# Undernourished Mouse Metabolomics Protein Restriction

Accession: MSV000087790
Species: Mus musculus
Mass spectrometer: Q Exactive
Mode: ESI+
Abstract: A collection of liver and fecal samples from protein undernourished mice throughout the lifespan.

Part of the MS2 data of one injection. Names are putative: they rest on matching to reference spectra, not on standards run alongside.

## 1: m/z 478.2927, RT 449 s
55.0544|13(C4H7+) 60.0809|16(C3H10N+) 62.0601|38(C2H8NO+) 67.0542|36(C5H7+) 69.0697|21(C5H9+) 71.0727|9 79.0540|9(C6H7+) 81.0698|39(C6H9+) 83.0854|11(C6H11+) 86.0963|78(C5H12N+)
93.0699|10(C7H9+) 95.0854|36(C7H11+) 98.9841|20(H4O4P+) 104.1069|93(C5H14NO+) 109.1011|10(C8H13+) 119.0854|19(C9H11+) 124.9997|62(C2H6O4P+) 165.0912|25(C10H13O2+) 181.0264|10(C5H10O5P+) 184.0732|26(C5H15NO4P+)
306.2790|11(C20H36NO+) 337.2733|100(C21H37O3+)
Annotation: Composition C23H45NO7P+; not identified further.

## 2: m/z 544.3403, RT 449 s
60.0809|15(C3H10N+) 71.0729|5 86.0963|49(C5H12N+) 91.0541|2 98.9840|3 104.1069|100(C5H14NO+) 124.9997|25(C2H6O4P+) 184.0732|89(C5H15NO4P+) 526.3287|8(C28H49NO6P+ (H2O lost)) 544.3388|36(C28H51NO7P+ precursor)
Annotation: lysophosphatidylcholine; LPC 20:4; C28H50NO7P; [M+H]+. The chain is known only by its carbons and double bonds.

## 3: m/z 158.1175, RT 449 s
55.0544|2 56.0497|46(C3H6N+) 69.0698|22(C5H9+ (C3H7NO2 lost)) 70.0651|9(C4H8N+ (C4H8O2 lost)) 83.0855|3 86.0963|38(C5H12N+ (C3H4O2 lost)) 102.0549|22(C4H8NO2+ (C4H8 lost)) 102.0915|3 112.1120|100(C7H14N+ (CH2O2 lost)) 130.1226|6(C7H16NO+ (CO lost))
158.1175|13(C8H16NO2+ precursor)
Annotation: C8H16NO2+; most likely C8H15NO2 as [M+H]+. No structure assigned.
Possible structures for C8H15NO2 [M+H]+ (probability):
13% 2-(ethenylamino)-4-methylpentanoic acid, C=CNC(CC(C)C)C(=O)O
4% 2-methyl-4-(2-methylpropyl)-1,3-oxazolidin-5-one, CC(C)CC1NC(C)OC1=O
83% something else

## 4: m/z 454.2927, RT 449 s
55.0545|3 57.0337|10(C3H5O+) 57.0701|30(C4H9+) 67.0543|4 69.0698|6(C5H9+) 71.0855|22(C5H11+) 81.0697|8(C6H9+) 83.0855|5(C6H11+) 85.0283|7(C4H5O2+) 85.1012|11(C6H13+)
95.0854|10(C7H11+) 97.1013|3 103.0756|3 109.1012|7(C8H13+) 112.9995|2 123.1166|2 257.2472|3 282.2787|4(C18H36NO+) 313.2733|100(C19H37O3+)
Annotation: Lipid: LPE 16:0 (C21H44NO7P, [M+H]+).

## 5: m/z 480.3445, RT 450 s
60.0809|11(C3H10N+) 69.0699|2 71.0729|3 86.0963|27(C5H12N+) 98.9841|3 104.1069|100(C5H14NO+) 124.9997|15(C2H6O4P+) 184.0731|17(C5H15NO4P+) 480.3438|30(C24H51NO6P+ precursor)
Annotation: Composition C24H51NO6P+; not identified further.

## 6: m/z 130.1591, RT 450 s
57.0700|6(C4H9+ (C4H11N lost)) 74.0236|4 74.0964|6(C4H12N+ (C4H8 lost)) 77.9986|9 84.0806|5 86.0062|2 86.0964|1 87.0040|42 88.1120|55(C5H14N+ (C3H6 lost)) 96.0093|3
113.9636|8 130.1590|100(C8H20N+ precursor)
Annotation: Composition C8H20N+; not identified further.

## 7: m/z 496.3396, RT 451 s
60.0809|8(C3H10N+) 71.0730|3 86.0963|37(C5H12N+) 98.9840|3 104.1069|17(C5H14NO+) 124.9998|24(C2H6O4P+) 184.0732|100(C5H15NO4P+) 496.3390|9(C24H51NO7P+ precursor)
Annotation: Lipid: LPC 16:0 (C24H50NO7P, [M+H]+).

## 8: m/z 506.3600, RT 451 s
60.0809|11(C3H10N+) 71.0729|4 86.0963|28(C5H12N+) 98.9841|3 104.1069|100(C5H14NO+) 124.9998|16(C2H6O4P+) 184.0732|15(C5H15NO4P+) 506.3599|30(C26H53NO6P+ precursor)
Annotation: C26H53NO6P+; most likely C26H52NO6P as [M+H]+. No structure assigned.

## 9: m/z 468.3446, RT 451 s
60.0809|12(C3H10N+) 71.0730|4 86.0964|27(C5H12N+) 98.9840|2 104.1069|100(C5H14NO+) 124.9998|15(C2H6O4P+) 184.0731|13(C5H15NO4P+) 468.3441|35(C23H51NO6P+ precursor)
Annotation: Composition C23H51NO6P+; not identified further. Possibly formed in the source.

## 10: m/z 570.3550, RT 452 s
60.0809|7(C3H10N+) 67.0542|3 71.0729|2 79.0542|4 81.0697|2 86.0963|33(C5H12N+) 88.0393|4(C3H6NO2+) 91.0543|2 93.0697|4 98.9841|3
104.1069|9(C5H14NO+) 105.0700|2 124.9999|19(C2H6O4P+) 165.0905|6(C10H13O2+) 184.0732|100(C5H15NO4P+) 385.2724|7 570.3539|7(C30H53NO7P+ precursor)
Annotation: LPC 22:5, C30H52NO7P, [M+H]+; lysophosphatidylcholine by its class-specific fragments. The chain is known only by its carbons and double bonds.

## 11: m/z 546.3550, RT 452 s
60.0809|15(C3H10N+) 67.0543|2 71.0730|5 86.0963|51(C5H12N+) 98.9841|3 104.1069|92(C5H14NO+) 124.9998|30(C2H6O4P+) 184.0732|100(C5H15NO4P+) 528.3445|6(C28H51NO6P+ (H2O lost)) 546.3545|35(C28H53NO7P+ precursor)
Annotation: lysophosphatidylcholine; LPC 20:3; C28H52NO7P; [M+H]+.

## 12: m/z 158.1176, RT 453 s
55.0544|2 56.0497|45(C3H6N+) 69.0699|22(C5H9+ (C3H7NO2 lost)) 70.0651|11(C4H8N+ (C4H8O2 lost)) 83.0854|3 86.0963|42(C5H12N+ (C3H4O2 lost)) 102.0549|25(C4H8NO2+ (C4H8 lost)) 102.0912|3 112.1120|100(C7H14N+ (CH2O2 lost)) 130.1228|8(C7H16NO+ (CO lost))
158.1176|17(C8H16NO2+ precursor)
Annotation: C8H16NO2+; most likely C8H15NO2 as [M+H]+. No structure assigned.
Possible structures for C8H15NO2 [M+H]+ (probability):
13% 2-(ethenylamino)-4-methylpentanoic acid, C=CNC(CC(C)C)C(=O)O
4% 2-methyl-4-(2-methylpropyl)-1,3-oxazolidin-5-one, CC(C)CC1NC(C)OC1=O
83% something else

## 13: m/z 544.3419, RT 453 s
60.0809|14(C3H10N+) 71.0729|5 86.0963|51(C5H12N+) 98.9842|3 104.1069|100(C5H14NO+) 124.9998|24(C2H6O4P+) 184.0732|79(C5H15NO4P+) 485.2420|4 526.3286|6(C28H49NO6P+ (H2O lost)) 544.3391|29(C28H51NO7P+ precursor)
Annotation: lysophosphatidylcholine; LPC 20:4; C28H50NO7P; [M+H]+. The chain is known only by its carbons and double bonds.

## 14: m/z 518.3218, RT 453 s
57.0702|7(C4H9+) 60.0809|4(C3H10N+) 71.0728|3 71.0854|4(C5H11+) 86.0963|22(C5H12N+) 104.1069|100(C5H14NO+) 146.9816|14(C2H5NaO4P+) 313.2730|9(C19H37O3+) 459.2476|35(C21H41NaO7P+ (C3H9N lost)) 518.3208|31(C24H50NNaO7P+ precursor)
Annotation: Lipid LPC 16:0 (C24H50NO7P, [M+Na]+), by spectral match. The spectrum gives chain length, not branching or attachment site.

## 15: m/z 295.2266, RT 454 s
53.0389|12(C4H5+) 55.0545|22(C4H7+) 67.0543|42(C5H7+) 69.0698|24(C5H9+) 71.0856|14(C5H11+) 79.0542|32(C6H7+) 81.0334|44(C5H5O+) 81.0698|40(C6H9+) 83.0490|15(C5H7O+) 91.0542|17(C7H7+)
93.0698|38(C7H9+) 95.0491|24(C6H7O+) 95.0854|18(C7H11+) 105.0698|15(C8H9+) 107.0855|19(C8H11+) 109.1012|12(C8H13+) 121.1008|11(C9H13+) 133.1012|13(C10H13+) 135.1167|15(C10H15+) 151.1117|36(C10H15O+)
179.1427|27(C12H19O+) 277.2158|100(C18H29O2+ (H2O lost))
Annotation: Composition C18H31O3+; not identified further.

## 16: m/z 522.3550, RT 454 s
60.0809|6(C3H10N+) 86.0963|30(C5H12N+) 104.1069|5(C5H14NO+) 124.9997|18(C2H6O4P+) 184.0732|100(C5H15NO4P+) 522.3547|5(C26H53NO7P+ precursor)
Annotation: Lipid: LPC 18:1 (C26H52NO7P, [M+H]+).

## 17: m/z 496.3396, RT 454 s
57.0701|3 60.0809|16(C3H10N+) 71.0729|5 71.0855|2 86.0963|48(C5H12N+) 98.9839|3 104.1069|100(C5H14NO+) 124.9997|25(C2H6O4P+) 184.0732|99(C5H15NO4P+) 478.3281|9(C24H49NO6P+ (H2O lost))
496.3390|45(C24H51NO7P+ precursor)
Annotation: lysophosphatidylcholine; LPC 16:0; C24H50NO7P; [M+H]+.

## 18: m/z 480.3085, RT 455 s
55.0544|16(C4H7+) 57.0337|8(C3H5O+) 57.0701|9(C4H9+) 60.0809|4(C3H10N+) 67.0543|9(C5H7+) 69.0699|23(C5H9+) 71.0855|4(C5H11+) 79.0540|4(C6H7+) 81.0699|11(C6H9+) 83.0854|16(C6H11+)
86.0963|11(C5H12N+) 93.0699|7(C7H9+) 95.0855|12(C7H11+) 97.1011|8(C7H13+) 104.1069|42(C5H14NO+) 107.0854|6(C8H11+) 109.1011|5(C8H13+) 121.1011|5(C9H13+) 124.9998|7(C2H6O4P+) 135.1168|6(C10H15+)
184.0726|6(C5H15NO4P+) 339.2886|100(C21H39O3+)
Annotation: Composition C23H47NO7P+; not identified further.

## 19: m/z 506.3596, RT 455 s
60.0809|10(C3H10N+) 71.0729|3 86.0963|26(C5H12N+) 104.1069|100(C5H14NO+) 124.9998|14(C2H6O4P+) 184.0732|14(C5H15NO4P+) 506.3599|34(C26H53NO6P+ precursor)
Annotation: C26H53NO6P+; most likely C26H52NO6P as [M+H]+. No structure assigned.

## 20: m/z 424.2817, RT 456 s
53.0170|4 55.0543|9 56.0497|8 57.0701|7 58.0652|23 69.0699|10(C5H9+) 71.0855|5(C5H11+) 81.0698|6(C6H9+) 84.0807|49(C5H10N+) 95.0851|5(C7H11+)
98.9841|9(H4O4P+) 123.1170|10 124.1201|4 142.0272|6(C2H9NO4P+) 155.0105|10(C3H8O5P+) 252.2684|100(C17H34N+) 270.2787|59(C17H36NO+) 350.2429|9 406.2715|37(C20H41NO5P+ (H2O lost)) 424.2812|74(C20H43NO6P+ precursor)
Annotation: Level 3: related to LPE O-16:1, with -CH2 (-14.0157 Da). So [M+H]+ of C20H42NO6P. Likely change: one CH2 fewer (demethylated form or lower homolog). The link is tentative.

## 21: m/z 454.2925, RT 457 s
55.0545|3 57.0336|5(C3H5O+) 57.0700|23(C4H9+) 62.0602|23(C2H8NO+) 67.0542|4 69.0699|3 71.0855|15(C5H11+) 81.0699|5(C6H9+) 83.0854|3 85.0284|7(C4H5O2+)
85.1011|9(C6H13+) 95.0855|9(C7H11+) 97.1011|3 98.9841|4(H4O4P+) 109.1009|4(C8H13+) 155.0098|4(C3H8O5P+) 216.0631|3 282.2786|9(C18H36NO+) 313.2732|100(C19H37O3+) 393.2399|6(C19H38O6P+ (C2H7NO lost))
436.2826|6(C21H43NO6P+ (H2O lost))
Annotation: lysophosphatidylethanolamine; LPE 16:0; C21H44NO7P; [M+H]+.

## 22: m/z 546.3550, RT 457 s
60.0809|12(C3H10N+) 67.0543|4 71.0730|5 79.0542|3 81.0697|2 86.0963|47(C5H12N+) 88.0392|6(C3H6NO2+) 91.0541|3 93.0698|3 95.0853|2
98.9840|6(H4O4P+) 104.1069|61(C5H14NO+) 106.0497|3 124.9998|25(C2H6O4P+) 184.0732|100(C5H15NO4P+) 361.2730|5(C23H37O3+) 528.3438|5(C28H51NO6P+ (H2O lost)) 546.3549|23(C28H53NO7P+ precursor)
Annotation: Level 3: LPC 20:3 | C28H52NO7P | [M+H]+.

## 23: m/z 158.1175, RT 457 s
56.0497|43(C3H6N+) 69.0699|17(C5H9+ (C3H7NO2 lost)) 70.0651|8(C4H8N+ (C4H8O2 lost)) 83.0855|3 86.0963|42(C5H12N+ (C3H4O2 lost)) 102.0549|22(C4H8NO2+ (C4H8 lost)) 112.1120|100(C7H14N+ (CH2O2 lost)) 130.1226|8(C7H16NO+ (CO lost)) 158.1174|16(C8H16NO2+ precursor)
Annotation: C8H16NO2+; most likely C8H15NO2 as [M+H]+. No structure assigned. Likely class: Carboxylic acids and derivatives.
Possible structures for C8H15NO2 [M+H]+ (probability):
13% 2-(ethenylamino)-4-methylpentanoic acid, C=CNC(CC(C)C)C(=O)O
4% 2-methyl-4-(2-methylpropyl)-1,3-oxazolidin-5-one, CC(C)CC1NC(C)OC1=O
83% something else

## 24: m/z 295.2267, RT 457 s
55.0545|24(C4H7+) 67.0543|41(C5H7+) 69.0699|28(C5H9+) 71.0855|31(C5H11+) 79.0541|39(C6H7+) 81.0334|32(C5H5O+) 81.0698|46(C6H9+) 91.0541|18(C7H7+) 93.0698|50(C7H9+) 95.0491|20(C6H7O+)
95.0854|27(C7H11+) 99.0804|25(C6H11O+) 105.0698|17(C8H9+) 107.0854|28(C8H11+) 109.1012|14(C8H13+) 119.0855|13(C9H11+) 121.1011|21(C9H13+) 133.1011|18(C10H13+) 135.1167|25(C10H15+) 151.1118|34(C10H15O+)
179.1430|66(C12H19O+) 277.2159|100(C18H29O2+ (H2O lost))
Annotation: C18H31O3+; most likely C18H30O3 as [M+H]+. No structure assigned.

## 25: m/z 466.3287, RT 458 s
58.0654|3 60.0810|16(C3H10N+) 69.0700|3 71.0730|8 81.0695|3 85.0282|7(C4H5O2+) 86.0963|78(C5H12N+) 98.9840|8(H4O4P+) 104.1069|92(C5H14NO+) 124.9998|49(C2H6O4P+)
169.0264|2 181.0263|14(C5H10O5P+) 184.0733|31(C5H15NO4P+) 214.8172|2 240.0990|10(C8H19NO5P+) 274.3306|2 345.2155|2 373.2004|2 407.3111|2 466.3289|100(C23H49NO6P+ precursor)
Annotation: [M+H]+ of LPC O-15:1, C23H48NO6P.
